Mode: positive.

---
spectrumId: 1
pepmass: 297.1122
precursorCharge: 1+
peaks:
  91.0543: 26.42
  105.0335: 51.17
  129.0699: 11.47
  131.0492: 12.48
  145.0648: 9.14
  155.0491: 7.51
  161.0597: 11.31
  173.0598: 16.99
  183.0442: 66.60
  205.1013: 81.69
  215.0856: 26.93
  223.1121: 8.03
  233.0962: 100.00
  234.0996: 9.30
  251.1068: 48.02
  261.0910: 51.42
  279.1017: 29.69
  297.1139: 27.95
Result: Ion formula C18H17O4+; adduct and structure open. Estimated probability 1.00. Observed at 206 s.
Assigned peaks: 297.1139 C18H17O4+ precursor; 279.1017 C18H15O3+ (loss of H2O); 261.0910 C18H13O2+ (loss of 2 H2O); 251.1068 C17H15O2+ (loss of CH2O2); 233.0962 C17H13O+ (loss of CH2O2 + H2O); 223.1121 C16H15O+ (loss of C2H2O3); 215.0856 C17H11+ (loss of CH6O4); 205.1013 C16H13+ (loss of C2H4O4); 183.0442 C12H7O2+ (loss of C6H10O2); 173.0598 C11H9O2+ (loss of C7H8O2); 161.0597 C10H9O2+ (loss of C8H8O2); 155.0491 C11H7O+ (loss of C7H10O3); 145.0648 C10H9O+ (loss of C8H8O3); 131.0492 C9H7O+ (loss of C9H10O3); 129.0699 C10H9+ (loss of C8H8O4); 105.0335 C7H5O+ (loss of C11H12O3); 91.0543 C7H7+

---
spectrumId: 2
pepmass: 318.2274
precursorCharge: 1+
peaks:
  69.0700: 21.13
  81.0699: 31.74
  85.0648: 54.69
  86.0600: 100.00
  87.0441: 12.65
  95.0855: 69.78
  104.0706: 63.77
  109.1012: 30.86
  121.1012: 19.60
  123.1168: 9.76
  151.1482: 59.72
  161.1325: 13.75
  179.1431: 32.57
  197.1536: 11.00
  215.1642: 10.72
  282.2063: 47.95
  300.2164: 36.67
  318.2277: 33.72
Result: C16H32NO5+; most likely C16H31NO5 as [M+H]+. No structure assigned. Estimated probability 0.98. Observed at 208 s.
Assigned peaks: 318.2277 C16H32NO5+ precursor; 300.2164 C16H30NO4+ (loss of H2O); 282.2063 C16H28NO3+ (loss of 2 H2O); 215.1642 C12H23O3+ (loss of C4H9NO2); 197.1536 C12H21O2+ (loss of C4H11NO3); 161.1325 C12H17+ (loss of C4H15NO5); 151.1482 C11H19+ (loss of C5H13NO5); 109.1012 C8H13+; 104.0706 C4H10NO2+; 95.0855 C7H11+; 87.0441 C4H7O2+; 86.0600 C4H8NO+; 85.0648 C5H9O+; 81.0699 C6H9+; 69.0700 C5H9+

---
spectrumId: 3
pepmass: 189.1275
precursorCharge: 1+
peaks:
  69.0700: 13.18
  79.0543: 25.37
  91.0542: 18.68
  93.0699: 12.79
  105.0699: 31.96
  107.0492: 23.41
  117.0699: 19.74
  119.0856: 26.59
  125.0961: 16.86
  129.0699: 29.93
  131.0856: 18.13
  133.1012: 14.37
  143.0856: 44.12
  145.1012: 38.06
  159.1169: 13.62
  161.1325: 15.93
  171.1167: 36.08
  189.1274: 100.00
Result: Ion formula C13H17O+; adduct and structure open. Estimated probability 1.00. Observed at 211 s.
Assigned peaks: 189.1274 C13H17O+ precursor; 171.1167 C13H15+ (loss of H2O); 161.1325 C12H17+ (loss of CO); 159.1169 C12H15+ (loss of CH2O); 145.1012 C11H13+ (loss of C2H4O); 143.0856 C11H11+ (loss of C2H6O); 133.1012 C10H13+ (loss of C3H4O); 131.0856 C10H11+ (loss of C3H6O); 129.0699 C10H9+ (loss of C3H8O); 125.0961 C8H13O+ (loss of C5H4); 119.0856 C9H11+ (loss of C4H6O); 117.0699 C9H9+ (loss of C4H8O); 107.0492 C7H7O+ (loss of C6H10); 105.0699 C8H9+ (loss of C5H8O); 93.0699 C7H9+ (loss of C6H8O); 91.0542 C7H7+ (loss of C6H10O); 79.0543 C6H7+ (loss of C7H10O); 69.0700 C5H9+ (loss of C8H8O)

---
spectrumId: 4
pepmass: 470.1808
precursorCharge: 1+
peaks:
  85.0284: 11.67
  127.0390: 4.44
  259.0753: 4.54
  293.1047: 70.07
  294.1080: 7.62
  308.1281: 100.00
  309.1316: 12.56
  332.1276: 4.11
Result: Ion formula C25H28NO8+; adduct and structure open. Estimated probability 0.96. Observed at 212 s.
Assigned peaks: 332.1276 C21H18NO3+ (loss of C4H10O5); 308.1281 C19H18NO3+ (loss of C6H10O5); 293.1047 C18H15NO3+•; 259.0753 C18H11O2+; 127.0390 C6H7O3+; 85.0284 C4H5O2+

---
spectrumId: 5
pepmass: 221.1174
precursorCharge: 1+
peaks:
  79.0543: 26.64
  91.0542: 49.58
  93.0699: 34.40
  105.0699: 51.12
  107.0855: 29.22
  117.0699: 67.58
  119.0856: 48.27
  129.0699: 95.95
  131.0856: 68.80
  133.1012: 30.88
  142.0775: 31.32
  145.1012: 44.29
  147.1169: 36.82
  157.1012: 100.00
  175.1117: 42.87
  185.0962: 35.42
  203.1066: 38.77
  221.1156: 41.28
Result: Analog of parthenolide (C=C1C(=O)OC2C1CCC(C)=CCCC1(C)OC21); mass difference -28.0313, -C2H4. (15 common, 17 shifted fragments) Ion C13H17O3+, neutral C13H16O3. The link is tentative. Observed at 216 s.
Assigned peaks: 221.1156 C13H17O3+ precursor; 203.1066 C13H15O2+ (loss of H2O); 185.0962 C13H13O+ (loss of 2 H2O); 175.1117 C12H15O+ (loss of CH2O2); 157.1012 C12H13+ (loss of CH2O2 + H2O); 147.1169 C11H15+ (loss of C2H2O3); 145.1012 C11H13+ (loss of C2H4O3); 142.0775 C11H10+•; 133.1012 C10H13+ (loss of C3H4O3); 131.0856 C10H11+ (loss of C3H6O3); 129.0699 C10H9+ (loss of C3H8O3); 119.0856 C9H11+ (loss of C4H6O3); 117.0699 C9H9+ (loss of C4H8O3); 107.0855 C8H11+ (loss of C5H6O3); 105.0699 C8H9+ (loss of C5H8O3); 93.0699 C7H9+ (loss of C6H8O3); 91.0542 C7H7+ (loss of C6H10O3); 79.0543 C6H7+ (loss of C7H10O3)

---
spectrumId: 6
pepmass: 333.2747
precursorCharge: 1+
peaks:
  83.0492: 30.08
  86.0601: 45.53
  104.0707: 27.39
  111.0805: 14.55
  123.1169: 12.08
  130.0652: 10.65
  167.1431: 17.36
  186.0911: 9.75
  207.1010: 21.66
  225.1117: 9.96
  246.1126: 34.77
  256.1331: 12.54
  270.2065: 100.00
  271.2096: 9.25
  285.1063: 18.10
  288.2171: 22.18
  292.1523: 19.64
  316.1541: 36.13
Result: C17H37N2O4+; most likely C17H33NO4 as [M+NH4]+. No structure assigned. Estimated probability 0.93. Observed at 221 s.
Assigned peaks: 288.2171 C15H30NO4+ (loss of C2H7N); 270.2065 C15H28NO3+ (loss of C2H9NO); 167.1431 C11H19O+ (loss of C6H18N2O3); 130.0652 C9H8N+; 111.0805 C7H11O+; 104.0707 C4H10NO2+; 86.0601 C4H8NO+; 83.0492 C5H7O+

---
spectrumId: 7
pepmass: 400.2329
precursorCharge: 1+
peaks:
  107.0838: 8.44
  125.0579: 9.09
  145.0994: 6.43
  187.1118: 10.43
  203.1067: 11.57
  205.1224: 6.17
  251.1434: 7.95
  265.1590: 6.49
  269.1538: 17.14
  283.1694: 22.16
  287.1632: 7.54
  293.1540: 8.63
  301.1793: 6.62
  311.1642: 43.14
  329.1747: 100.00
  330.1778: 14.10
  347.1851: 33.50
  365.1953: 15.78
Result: C20H34NO7+; most likely C20H30O7 as [M+NH4]+. No structure assigned. Estimated probability 0.97. Observed at 222 s.
Assigned peaks: 365.1953 C20H29O6+ (loss of H2O + NH3); 347.1851 C20H27O5+ (loss of 2 H2O + NH3); 329.1747 C20H25O4+ (loss of H9NO3); 311.1642 C20H23O3+ (loss of H11NO4); 301.1793 C19H25O3+ (loss of CH9NO4); 283.1694 C19H23O2+ (loss of CH11NO5); 269.1538 C18H21O2+ (loss of C2H13NO5); 265.1590 C19H21O+ (loss of CH13NO6); 251.1434 C18H19O+ (loss of C2H15NO6); 205.1224 C13H17O2+ (loss of C7H17NO5); 203.1067 C13H15O2+ (loss of C7H19NO5); 187.1118 C13H15O+

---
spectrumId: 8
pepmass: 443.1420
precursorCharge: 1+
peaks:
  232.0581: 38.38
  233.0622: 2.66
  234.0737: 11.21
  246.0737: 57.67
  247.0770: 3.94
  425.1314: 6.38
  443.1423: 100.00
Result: C20H24N2NaO8+; most likely C20H24N2O8 as [M+Na]+. No structure assigned. Class: Carboxylic acids and derivatives. Another ion of the same compound would help confirm this. Estimated probability 0.92. Observed at 226 s.
Assigned peaks: 443.1423 C20H24N2NaO8+ precursor; 425.1314 C20H22N2NaO7+ (loss of H2O); 246.0737 C11H13NNaO4+ (loss of C9H11NO4); 234.0737 C10H13NNaO4+; 232.0581 C10H11NNaO4+

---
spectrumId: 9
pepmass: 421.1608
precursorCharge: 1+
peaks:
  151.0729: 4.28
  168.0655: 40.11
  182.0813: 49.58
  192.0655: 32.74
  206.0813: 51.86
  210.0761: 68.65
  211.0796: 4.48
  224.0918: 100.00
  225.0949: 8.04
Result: C20H25N2O8+; most likely C20H24N2O8 as [M+H]+. No structure assigned. Class: Carboxylic acids and derivatives. Estimated probability 0.98. Observed at 226 s.
Chance of each structure for C20H24N2O8 [M+H]+: Cc1[nH]c(Cc2[nH]cc(CCC(=O)O)c2CC(=O)O)c(CCC(=O)O)c1CC(=O)O, p=47%; not listed, p=53%
Assigned peaks: 224.0918 C11H14NO4+ (loss of C9H11NO4); 210.0761 C10H12NO4+; 206.0813 C11H12NO3+; 192.0655 C10H10NO3+; 182.0813 C9H12NO3+; 168.0655 C8H10NO3+

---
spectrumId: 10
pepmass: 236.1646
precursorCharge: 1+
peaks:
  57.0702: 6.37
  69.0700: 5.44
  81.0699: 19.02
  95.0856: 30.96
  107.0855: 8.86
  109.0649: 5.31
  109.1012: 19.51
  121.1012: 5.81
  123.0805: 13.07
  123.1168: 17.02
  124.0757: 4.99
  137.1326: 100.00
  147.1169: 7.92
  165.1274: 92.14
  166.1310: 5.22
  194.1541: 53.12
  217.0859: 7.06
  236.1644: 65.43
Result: Ion formula C14H22NO2+; adduct and structure open. Estimated probability 0.98. Observed at 227 s.
Assigned peaks: 236.1644 C14H22NO2+ precursor; 194.1541 C12H20NO+ (loss of C2H2O); 165.1274 C11H17O+ (loss of C3H5NO); 147.1169 C11H15+ (loss of C3H7NO2); 137.1326 C10H17+ (loss of C4H5NO2); 124.0757 C7H10NO+ (loss of C7H12O); 123.0805 C8H11O+ (loss of C6H11NO); 109.1012 C8H13+ (loss of C6H9NO2); 109.0649 C7H9O+ (loss of C7H13NO); 107.0855 C8H11+ (loss of C6H11NO2); 95.0856 C7H11+ (loss of C7H11NO2); 81.0699 C6H9+ (loss of C8H13NO2); 69.0700 C5H9+ (loss of C9H13NO2); 57.0702 C4H9+ (loss of C10H13NO2)

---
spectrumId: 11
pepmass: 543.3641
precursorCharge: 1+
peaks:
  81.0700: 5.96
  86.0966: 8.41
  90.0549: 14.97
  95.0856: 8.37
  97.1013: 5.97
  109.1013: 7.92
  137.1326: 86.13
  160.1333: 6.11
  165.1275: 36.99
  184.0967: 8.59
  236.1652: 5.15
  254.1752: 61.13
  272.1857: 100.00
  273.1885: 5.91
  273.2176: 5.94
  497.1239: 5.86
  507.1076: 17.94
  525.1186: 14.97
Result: Ion formula C28H51N2O8+; adduct and structure open. Estimated probability 0.98. Observed at 227 s.
Assigned peaks: 273.2176 C14H29N2O3+; 272.1857 C14H26NO4+; 254.1752 C14H24NO3+; 236.1652 C14H22NO2+; 184.0967 C9H14NO3+; 165.1275 C11H17O+; 160.1333 C8H18NO2+; 137.1326 C10H17+; 109.1013 C8H13+; 97.1013 C7H13+; 95.0856 C7H11+; 90.0549 C3H8NO2+; 86.0966 C5H12N+; 81.0700 C6H9+

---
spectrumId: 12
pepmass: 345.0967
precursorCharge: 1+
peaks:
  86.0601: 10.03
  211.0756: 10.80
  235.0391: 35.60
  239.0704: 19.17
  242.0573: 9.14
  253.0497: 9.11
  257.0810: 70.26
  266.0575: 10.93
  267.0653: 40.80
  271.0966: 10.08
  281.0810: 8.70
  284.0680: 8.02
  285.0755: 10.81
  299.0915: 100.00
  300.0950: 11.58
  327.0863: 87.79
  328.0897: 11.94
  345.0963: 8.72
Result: C18H17O7+; most likely C18H16O7 as [M+H]+. No structure assigned. Estimated probability 0.99. Observed at 237 s.
Chance of each structure for C18H16O7 [M+H]+: COc1cc(C=O)cc(-c2cc(C=CC(=O)O)cc(OC)c2O)c1O, p=23%; COC(=O)C(=Cc1ccc(O)c(O)c1)c1c(C=O)ccc(OC)c1O, p=3%; not listed, p=74%
Assigned peaks: 345.0963 C18H17O7+ precursor; 327.0863 C18H15O6+ (loss of H2O); 299.0915 C17H15O5+ (loss of CH2O2); 285.0755 C16H13O5+ (loss of C2H4O2); 281.0810 C17H13O4+ (loss of CH2O2 + H2O); 271.0966 C16H15O4+ (loss of C2H2O3); 267.0653 C16H11O4+ (loss of C2H6O3); 266.0575 C16H10O4+•; 257.0810 C15H13O4+ (loss of C3H4O3); 253.0497 C15H9O4+ (loss of C3H8O3); 239.0704 C15H11O3+ (loss of C3H6O4); 211.0756 C14H11O2+ (loss of C4H6O5)

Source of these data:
Species: Alternaria
Acquired on: Q Exactive
Extract: ethyl acetate
Method: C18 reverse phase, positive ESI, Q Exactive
Material: fungal culture extract
Time: 3 weeks
Title: Chemical and Genetic Fungal Diversity
Repository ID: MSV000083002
